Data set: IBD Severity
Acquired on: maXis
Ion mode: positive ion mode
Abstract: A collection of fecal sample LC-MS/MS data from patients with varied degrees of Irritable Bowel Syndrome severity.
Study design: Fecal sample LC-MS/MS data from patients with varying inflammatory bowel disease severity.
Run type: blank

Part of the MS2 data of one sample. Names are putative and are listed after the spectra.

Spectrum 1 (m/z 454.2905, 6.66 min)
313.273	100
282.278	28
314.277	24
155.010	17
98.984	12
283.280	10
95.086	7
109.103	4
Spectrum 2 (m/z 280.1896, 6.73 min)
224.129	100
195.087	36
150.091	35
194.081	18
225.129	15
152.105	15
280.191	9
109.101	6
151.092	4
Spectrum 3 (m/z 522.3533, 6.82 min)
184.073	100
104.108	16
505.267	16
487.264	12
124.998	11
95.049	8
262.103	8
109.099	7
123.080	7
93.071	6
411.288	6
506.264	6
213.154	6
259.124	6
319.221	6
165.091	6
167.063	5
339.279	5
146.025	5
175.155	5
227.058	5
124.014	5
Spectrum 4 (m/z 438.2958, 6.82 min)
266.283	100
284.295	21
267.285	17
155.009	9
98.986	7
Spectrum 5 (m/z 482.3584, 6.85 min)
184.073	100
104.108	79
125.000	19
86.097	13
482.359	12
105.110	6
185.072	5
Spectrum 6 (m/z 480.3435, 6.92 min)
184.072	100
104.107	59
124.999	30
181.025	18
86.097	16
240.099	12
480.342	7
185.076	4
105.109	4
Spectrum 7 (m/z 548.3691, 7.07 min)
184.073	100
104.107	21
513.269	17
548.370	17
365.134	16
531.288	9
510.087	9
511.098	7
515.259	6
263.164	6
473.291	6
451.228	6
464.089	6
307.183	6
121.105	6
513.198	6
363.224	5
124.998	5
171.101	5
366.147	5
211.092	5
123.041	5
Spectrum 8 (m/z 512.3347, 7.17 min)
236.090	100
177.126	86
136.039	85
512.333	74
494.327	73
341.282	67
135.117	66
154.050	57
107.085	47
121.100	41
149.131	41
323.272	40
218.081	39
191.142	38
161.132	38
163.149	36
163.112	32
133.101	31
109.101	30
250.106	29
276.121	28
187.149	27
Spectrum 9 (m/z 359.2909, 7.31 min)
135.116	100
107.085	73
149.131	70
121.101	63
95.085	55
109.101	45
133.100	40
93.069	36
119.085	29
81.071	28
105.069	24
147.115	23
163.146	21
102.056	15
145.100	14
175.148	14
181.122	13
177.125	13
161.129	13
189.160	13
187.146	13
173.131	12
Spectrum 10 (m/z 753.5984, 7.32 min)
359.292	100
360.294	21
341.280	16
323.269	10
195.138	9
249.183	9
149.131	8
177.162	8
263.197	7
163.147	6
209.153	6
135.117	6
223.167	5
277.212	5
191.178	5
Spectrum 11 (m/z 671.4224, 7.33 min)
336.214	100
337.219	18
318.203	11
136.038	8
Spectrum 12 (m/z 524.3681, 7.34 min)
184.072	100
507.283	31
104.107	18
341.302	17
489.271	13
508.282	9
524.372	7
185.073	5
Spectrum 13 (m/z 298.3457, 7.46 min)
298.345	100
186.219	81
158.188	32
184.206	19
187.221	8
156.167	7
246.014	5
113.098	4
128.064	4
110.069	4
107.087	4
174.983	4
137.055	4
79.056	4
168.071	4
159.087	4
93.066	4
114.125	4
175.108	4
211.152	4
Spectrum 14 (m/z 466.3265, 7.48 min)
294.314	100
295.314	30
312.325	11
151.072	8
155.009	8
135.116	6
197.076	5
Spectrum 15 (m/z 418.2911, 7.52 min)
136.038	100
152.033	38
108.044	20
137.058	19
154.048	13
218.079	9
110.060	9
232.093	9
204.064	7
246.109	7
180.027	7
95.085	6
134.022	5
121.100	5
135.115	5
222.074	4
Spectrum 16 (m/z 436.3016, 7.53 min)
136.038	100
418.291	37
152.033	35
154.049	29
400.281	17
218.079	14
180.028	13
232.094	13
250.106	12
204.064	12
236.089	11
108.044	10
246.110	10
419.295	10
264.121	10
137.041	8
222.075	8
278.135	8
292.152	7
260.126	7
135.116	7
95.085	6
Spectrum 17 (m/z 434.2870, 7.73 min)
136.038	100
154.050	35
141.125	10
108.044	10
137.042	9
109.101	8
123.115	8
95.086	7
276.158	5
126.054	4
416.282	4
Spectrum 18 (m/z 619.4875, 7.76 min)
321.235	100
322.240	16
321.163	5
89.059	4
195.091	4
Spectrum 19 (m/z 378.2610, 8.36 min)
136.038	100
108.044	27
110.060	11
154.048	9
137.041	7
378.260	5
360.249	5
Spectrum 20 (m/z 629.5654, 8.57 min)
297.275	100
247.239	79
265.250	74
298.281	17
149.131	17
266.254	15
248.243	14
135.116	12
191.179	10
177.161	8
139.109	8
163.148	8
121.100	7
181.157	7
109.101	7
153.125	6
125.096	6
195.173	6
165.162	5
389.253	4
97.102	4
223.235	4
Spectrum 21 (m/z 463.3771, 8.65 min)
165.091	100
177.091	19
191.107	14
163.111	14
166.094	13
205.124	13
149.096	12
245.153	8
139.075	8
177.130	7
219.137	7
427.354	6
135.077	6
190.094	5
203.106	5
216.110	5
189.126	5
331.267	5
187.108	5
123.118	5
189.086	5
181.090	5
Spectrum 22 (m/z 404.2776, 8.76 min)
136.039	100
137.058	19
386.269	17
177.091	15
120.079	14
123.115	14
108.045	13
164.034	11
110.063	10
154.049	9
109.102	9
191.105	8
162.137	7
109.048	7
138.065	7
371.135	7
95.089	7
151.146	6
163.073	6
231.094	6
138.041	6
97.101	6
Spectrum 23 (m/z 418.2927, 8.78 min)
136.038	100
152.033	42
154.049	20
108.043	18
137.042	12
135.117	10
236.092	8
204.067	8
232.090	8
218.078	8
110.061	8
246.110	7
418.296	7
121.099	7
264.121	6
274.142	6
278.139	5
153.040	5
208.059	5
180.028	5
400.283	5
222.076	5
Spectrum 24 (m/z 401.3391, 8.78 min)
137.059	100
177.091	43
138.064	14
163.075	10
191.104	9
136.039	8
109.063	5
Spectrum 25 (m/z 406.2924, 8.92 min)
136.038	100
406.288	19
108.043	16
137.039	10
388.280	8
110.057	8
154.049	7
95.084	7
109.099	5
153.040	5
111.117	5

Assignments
1 (454.2905): Lipid: LPE 16:0 (C21H44NO7P, [M+H]+).
Peak assignments: 95.086: C7H11+; 98.984: H4O4P+; 282.278: C18H36NO+ loss of C3H9O6P; 313.273: C19H37O3+ loss of C2H8NO4P
2 (280.1896): Likely formula C16H25NO3 ([M+H]+, ion C16H26NO3+). Estimated probability 0.94.
Peak assignments: 109.101: C8H13+ loss of C8H13NO3; 150.091: C9H12NO+ loss of C7H14O2; 152.105: C9H14NO+ loss of C7H12O2; 194.081: C10H12NO3+ loss of C6H14; 224.129: C12H18NO3+ loss of C4H8; 280.191: C16H26NO3+ precursor
3 (522.3533): Ion formula C26H53NO7P+; adduct and structure open. Likely class: Glycerophospholipids.
Peak assignments: 95.049: C6H7O+; 123.080: C8H11O+; 124.998: C2H6O4P+; 165.091: C10H13O2+; 184.073: C5H15NO4P+; 262.103: C7H21NO7P+
4 (438.2958): Lipid LPE O-16:1 (C21H44NO6P, [M+H]+), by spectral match. Belongs to ether lysophosphatidylethanolamine.
Peak assignments: 155.009: C3H8O5P+; 266.283: C18H36N+ loss of C3H9O6P; 284.295: C18H38NO+ loss of C3H7O5P
5 (482.3584): LPC O-16:0, C24H52NO6P, [M+H]+ (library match). Belongs to ether lysophosphatidylcholine.
Peak assignments: 86.097: C5H12N+; 104.108: C5H14NO+; 125.000: C2H6O4P+; 184.073: C5H15NO4P+; 482.359: C24H53NO6P+ precursor
6 (480.3435): Ion formula C24H51NO6P+; adduct and structure open. Likely class: Glycerophospholipids. Estimated probability 1.00.
Peak assignments: 86.097: C5H12N+; 104.107: C5H14NO+; 124.999: C2H6O4P+; 181.025: C5H10O5P+; 184.072: C5H15NO4P+; 480.342: C24H51NO6P+ precursor
7 (548.3691): Fragments are those of a lysophosphatidylcholine. Mass fits LPC 20:2, C28H54NO7P, as [M+H]+. Double-bond position and branching are not determined.
Peak assignments: 104.107: C5H14NO+; 124.998: C2H6O4P+; 171.101: C9H15O3+; 263.164: C16H23O3+; 548.370: C28H55NO7P+ precursor
8 (512.3347): Ion formula C31H46NO5+; adduct and structure open. Likely class: Steroids and steroid derivatives.
Peak assignments: 107.085: C8H11+; 109.101: C8H13+; 121.100: C9H13+; 133.101: C10H13+; 135.117: C10H15+; 136.039: C7H6NO2+; 149.131: C11H17+; 154.050: C7H8NO3+; 161.132: C12H17+; 163.112: C11H15O+; 163.149: C12H19+; 177.126: C12H17O+; 191.142: C13H19O+; 218.081: C12H12NO3+; 236.090: C12H14NO4+; 250.106: C13H16NO4+; 276.121: C15H18NO4+; 323.272: C24H35+ loss of C7H11NO5; 341.282: C24H37O+ loss of C7H9NO4; 494.327: C31H44NO4+ loss of H2O; 512.333: C31H46NO5+ precursor
9 (359.2909): Ion formula C24H39O2+; adduct and structure open. Likely class: Steroids and steroid derivatives. Estimated probability 1.00. Possibly an in-source product of 10.
Peak assignments: 81.071: C6H9+; 93.069: C7H9+; 95.085: C7H11+; 105.069: C8H9+; 107.085: C8H11+; 109.101: C8H13+; 119.085: C9H11+; 121.101: C9H13+; 133.100: C10H13+; 135.116: C10H15+; 145.100: C11H13+; 147.115: C11H15+; 149.131: C11H17+; 163.146: C12H19+ loss of C12H20O2; 173.131: C13H17+ loss of C11H22O2; 175.148: C13H19+ loss of C11H20O2; 181.122: C11H17O2+ loss of C13H22; 187.146: C14H19+ loss of C10H20O2
10 (753.5984): Ion formula C48H81O6+; adduct and structure open. Likely class: Steroids and steroid derivatives. Estimated probability 1.00.
Peak assignments: 135.117: C10H15+; 149.131: C11H17+; 163.147: C12H19+; 177.162: C13H21+; 191.178: C14H23+; 195.138: C12H19O2+; 209.153: C13H21O2+; 223.167: C14H23O2+; 249.183: C16H25O2+; 323.269: C24H35+; 341.280: C24H37O+; 359.292: C24H39O2+
11 (671.4224): Ion formula C38H59N2O8+; adduct and structure open. Likely class: Benzene and substituted derivatives. Estimated probability 1.00.
Peak assignments: 136.038: C7H6NO2+; 318.203: C19H28NO3+; 336.214: C19H30NO4+
12 (524.3681): Lipid: LPC 18:0 (C26H54NO7P, [M+H]+).
Peak assignments: 104.107: C5H14NO+; 184.072: C5H15NO4P+; 341.302: C21H41O3+ loss of C5H14NO4P; 524.372: C26H55NO7P+ precursor
13 (298.3457): Ion formula C20H44N+; adduct and structure open. Likely class: Organonitrogen compounds. Estimated probability 0.95.
Peak assignments: 158.188: C10H24N+ loss of C10H20; 184.206: C12H26N+ loss of C8H18; 186.219: C12H28N+ loss of C8H16; 298.345: C20H44N+ precursor
14 (466.3265): Likely formula C23H48NO6P ([M+H]+, ion C23H49NO6P+). Likely class: Glycerophospholipids. Estimated probability 0.94.
Chance of each structure for C23H48NO6P [M+H]+: CCCCCCCCC=CCCCCCCCCNCCOP(=O)(O)OCC(O)CO (in silico): 0.09; not listed: 0.91
Peak assignments: 135.116: C10H15+; 155.009: C3H8O5P+; 294.314: C20H40N+ loss of C3H9O6P; 312.325: C20H42NO+ loss of C3H7O5P
15 (418.2911): Likely formula C25H39NO4 ([M+H]+, ion C25H40NO4+). Likely class: Benzene and substituted derivatives.
Peak assignments: 95.085: C7H11+; 108.044: C6H6NO+; 110.060: C6H8NO+; 121.100: C9H13+; 134.022: C7H4NO2+; 135.115: C10H15+; 136.038: C7H6NO2+; 137.058: C8H9O2+; 152.033: C7H6NO3+; 154.048: C7H8NO3+; 180.027: C8H6NO4+; 204.064: C11H10NO3+; 218.079: C12H12NO3+; 222.074: C11H12NO4+ loss of C14H28; 246.109: C14H16NO3+ loss of C11H24O
16 (436.3016): Ion formula C25H42NO5+; adduct and structure open. Likely class: Benzene and substituted derivatives.
Peak assignments: 95.085: C7H11+; 108.044: C6H6NO+; 135.116: C10H15+; 136.038: C7H6NO2+; 152.033: C7H6NO3+; 154.049: C7H8NO3+; 180.028: C8H6NO4+; 204.064: C11H10NO3+; 218.079: C12H12NO3+; 222.075: C11H12NO4+; 232.094: C13H14NO3+; 236.089: C12H14NO4+; 250.106: C13H16NO4+ loss of C12H26O; 264.121: C14H18NO4+ loss of C11H24O; 278.135: C15H20NO4+ loss of C10H22O; 292.152: C16H22NO4+ loss of C9H20O; 400.281: C25H38NO3+ loss of 2 H2O; 418.291: C25H40NO4+ loss of H2O
17 (434.2870): Likely formula C25H39NO5 ([M+H]+, ion C25H40NO5+). Likely class: Benzene and substituted derivatives. Estimated probability 0.98.
Peak assignments: 95.086: C7H11+; 108.044: C6H6NO+; 109.101: C8H13+; 123.115: C9H15+; 126.054: C6H8NO2+; 136.038: C7H6NO2+; 141.125: C9H17O+; 154.050: C7H8NO3+; 276.158: C16H22NO3+ loss of C9H18O2
18 (619.4875): Unknown.
19 (378.2610): Ion formula C22H36NO4+; adduct and structure open. Likely class: Benzene and substituted derivatives.
Peak assignments: 108.044: C6H6NO+; 110.060: C6H8NO+; 136.038: C7H6NO2+; 154.048: C7H8NO3+; 360.249: C22H34NO3+ loss of H2O; 378.260: C22H36NO4+ precursor
20 (629.5654): Ion formula C38H77O6+; adduct and structure open. Likely class: Fatty Acyls.
Peak assignments: 97.102: C7H13+; 109.101: C8H13+; 121.100: C9H13+; 125.096: C8H13O+; 135.116: C10H15+; 149.131: C11H17+; 163.148: C12H19+; 165.162: C12H21+; 177.161: C13H21+; 181.157: C12H21O+; 191.179: C14H23+; 195.173: C13H23O+; 247.239: C18H31+; 265.250: C18H33O+; 297.275: C19H37O2+
21 (463.3771): Likely formula C29H50O4 ([M+H]+, ion C29H51O4+). Likely class: Prenol lipids.
Chance of each structure for C29H50O4 [M+H]+: Cc1c(C)c2c(c(C)c1O)CCC(C)(CCCC(C)CCCC(C)(O)CCCC(C)(C)O)O2: 0.22; Cc1c(C)c2c(c(C)c1O)CCC(C)(CCCC(C)CC(O)CC(C)CCCC(C)(C)O)O2: 0.05; CC1=C(C)C(=O)C(CCC(C)(O)CCCC(C)CCCC(C)CCCC(C)CO)=C(C)C1=O: 0.04; not listed: 0.69
Peak assignments: 123.118: C9H15+; 139.075: C8H11O2+; 149.096: C10H13O+; 163.111: C11H15O+; 165.091: C10H13O2+; 177.091: C11H13O2+; 189.126: C13H17O+; 191.107: C12H15O2+; 203.106: C13H15O2+; 219.137: C14H19O2+; 245.153: C16H21O2+; 427.354: C29H47O2+ loss of 2 H2O
22 (404.2776): Tentative composition C24H38NO4+. Estimated probability 0.80.
Peak assignments: 97.101: C7H13+; 108.045: C6H6NO+; 109.048: C3H9O4+; 109.102: C8H13+; 120.079: C8H10N+; 123.115: C9H15+; 136.039: C7H6NO2+; 137.058: C8H9O2+; 151.146: C11H19+; 154.049: C7H8NO3+; 164.034: C8H6NO3+; 177.091: C11H13O2+; 191.105: C12H15O2+; 386.269: C24H36NO3+ loss of H2O
23 (418.2927): Ion formula C25H40NO4+; adduct and structure open. Likely class: Benzene and substituted derivatives. Estimated probability 1.00.
Peak assignments: 108.043: C6H6NO+; 121.099: C9H13+; 135.117: C10H15+; 136.038: C7H6NO2+; 152.033: C7H6NO3+; 154.049: C7H8NO3+; 180.028: C8H6NO4+; 208.059: C10H10NO4+; 218.078: C12H12NO3+; 222.076: C11H12NO4+ loss of C14H28; 236.092: C12H14NO4+ loss of C13H26; 246.110: C14H16NO3+ loss of C11H24O; 264.121: C14H18NO4+ loss of C11H22; 274.142: C16H20NO3+ loss of C9H20O; 278.139: C15H20NO4+ loss of C10H20; 400.283: C25H38NO3+ loss of H2O; 418.296: C25H40NO4+ precursor
24 (401.3391): Ion formula C27H45O2+; adduct and structure open. Likely class: Prenol lipids. Estimated probability 0.99.
Chance of each structure for C27H44O2 [M+H]+: CC(=CCCC1(C)CCc2cc(O)cc(C)c2O1)CCCC(C)CCCC(C)C: 0.30; not listed: 0.70
Peak assignments: 109.063: C7H9O+; 137.059: C8H9O2+; 163.075: C10H11O2+; 177.091: C11H13O2+; 191.104: C12H15O2+
25 (406.2924): Likely formula C24H39NO4 ([M+H]+, ion C24H40NO4+). Likely class: Benzene and substituted derivatives.
Chance of each structure for C24H39NO4 [M+H]+: CCCCCCCCCCCCCCCCC(=O)Nc1ccc(O)c(C(=O)O)c1 (in silico): 0.24; not listed: 0.76
Peak assignments: 95.084: C7H11+; 108.043: C6H6NO+; 109.099: C8H13+; 111.117: C8H15+; 136.038: C7H6NO2+; 154.049: C7H8NO3+; 388.280: C24H38NO3+ loss of H2O
